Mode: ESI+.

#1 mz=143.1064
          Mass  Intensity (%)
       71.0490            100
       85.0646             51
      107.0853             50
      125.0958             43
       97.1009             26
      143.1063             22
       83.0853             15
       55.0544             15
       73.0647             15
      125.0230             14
Ion formula C8H15O2+; adduct and structure open. Elutes at 4.2 min.
Annotated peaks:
143.1063 C8H15O2+ precursor
125.0958 C8H13O+
107.0853 C8H11+
97.1009 C7H13+
85.0646 C5H9O+
83.0853 C6H11+
73.0647 C4H9O+
71.0490 C4H7O+
55.0544 C4H7+

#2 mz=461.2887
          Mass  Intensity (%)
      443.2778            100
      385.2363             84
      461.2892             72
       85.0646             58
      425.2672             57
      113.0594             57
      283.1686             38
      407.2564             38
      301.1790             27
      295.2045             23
Ion formula C27H41O6+; adduct and structure open. Elutes at 4.3 min.
Annotated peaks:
461.2892 C27H41O6+ precursor
443.2778 C27H39O5+
425.2672 C27H37O4+
407.2564 C27H35O3+
385.2363 C24H33O4+
301.1790 C19H25O3+
295.2045 C21H27O+
283.1686 C19H23O2+
113.0594 C6H9O2+
85.0646 C5H9O+

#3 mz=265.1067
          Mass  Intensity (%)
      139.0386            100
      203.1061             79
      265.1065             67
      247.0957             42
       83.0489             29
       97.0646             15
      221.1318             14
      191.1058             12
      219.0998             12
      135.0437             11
Ion formula C14H17O5+; adduct and structure open. Elutes at 4.3 min.
Annotated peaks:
265.1065 C14H17O5+ precursor
247.0957 C14H15O4+
203.1061 C13H15O2+
191.1058 C12H15O2+
139.0386 C7H7O3+
135.0437 C8H7O2+
97.0646 C6H9O+
83.0489 C5H7O+

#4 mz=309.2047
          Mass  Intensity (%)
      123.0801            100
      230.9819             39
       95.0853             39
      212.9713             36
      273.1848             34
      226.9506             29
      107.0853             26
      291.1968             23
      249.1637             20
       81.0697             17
Ion formula C18H29O4+; adduct and structure open. Elutes at 4.3 min.
Annotated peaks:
273.1848 C18H25O2+
123.0801 C8H11O+
107.0853 C8H11+
95.0853 C7H11+
81.0697 C6H9+

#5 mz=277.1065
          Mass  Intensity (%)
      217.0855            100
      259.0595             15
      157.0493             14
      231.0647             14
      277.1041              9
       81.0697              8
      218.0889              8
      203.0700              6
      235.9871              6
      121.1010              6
Likely formula C15H16O5 ([M+H]+, ion C15H17O5+). Elutes at 4.3 min.
Annotated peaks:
277.1041 C15H17O5+ precursor
231.0647 C13H11O4+
217.0855 C13H13O3+
203.0700 C12H11O3+
157.0493 C7H9O4+
81.0697 C6H9+

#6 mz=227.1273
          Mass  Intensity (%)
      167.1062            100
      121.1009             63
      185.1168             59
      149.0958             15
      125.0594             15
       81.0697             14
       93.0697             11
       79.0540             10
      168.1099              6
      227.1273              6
Ion formula C12H19O4+; adduct and structure open. Elutes at 4.3 min.
Annotated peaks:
227.1273 C12H19O4+ precursor
185.1168 C10H17O3+
167.1062 C10H15O2+
149.0958 C10H13O+
125.0594 C7H9O2+
93.0697 C7H9+
81.0697 C6H9+
79.0540 C6H7+

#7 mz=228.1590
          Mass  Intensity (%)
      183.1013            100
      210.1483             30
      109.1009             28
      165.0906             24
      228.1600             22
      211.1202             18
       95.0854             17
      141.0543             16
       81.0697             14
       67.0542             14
Ion formula C12H22NO3+; adduct and structure open. Elutes at 4.2 min.
Annotated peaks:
228.1600 C12H22NO3+ precursor
210.1483 C12H20NO2+
183.1013 C10H15O3+
165.0906 C10H13O2+
141.0543 C7H9O3+
109.1009 C8H13+
95.0854 C7H11+
81.0697 C6H9+
67.0542 C5H7+

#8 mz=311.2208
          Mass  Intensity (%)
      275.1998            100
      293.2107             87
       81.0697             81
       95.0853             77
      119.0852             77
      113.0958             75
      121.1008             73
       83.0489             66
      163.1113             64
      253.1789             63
Ion formula C18H31O4+; adduct and structure open. Elutes at 4.3 min.
Annotated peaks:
293.2107 C18H29O3+
275.1998 C18H27O2+
253.1789 C15H25O3+
163.1113 C11H15O+
119.0852 C9H11+
113.0958 C7H13O+
95.0853 C7H11+
83.0489 C5H7O+
81.0697 C6H9+

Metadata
Organism: Alternaria
Mass spectrometer: Q Exactive
Extract: ethyl acetate
Time: 3 weeks
Method: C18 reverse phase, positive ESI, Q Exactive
Material: fungal culture extract
Title: Chemical and Genetic Fungal Diversity
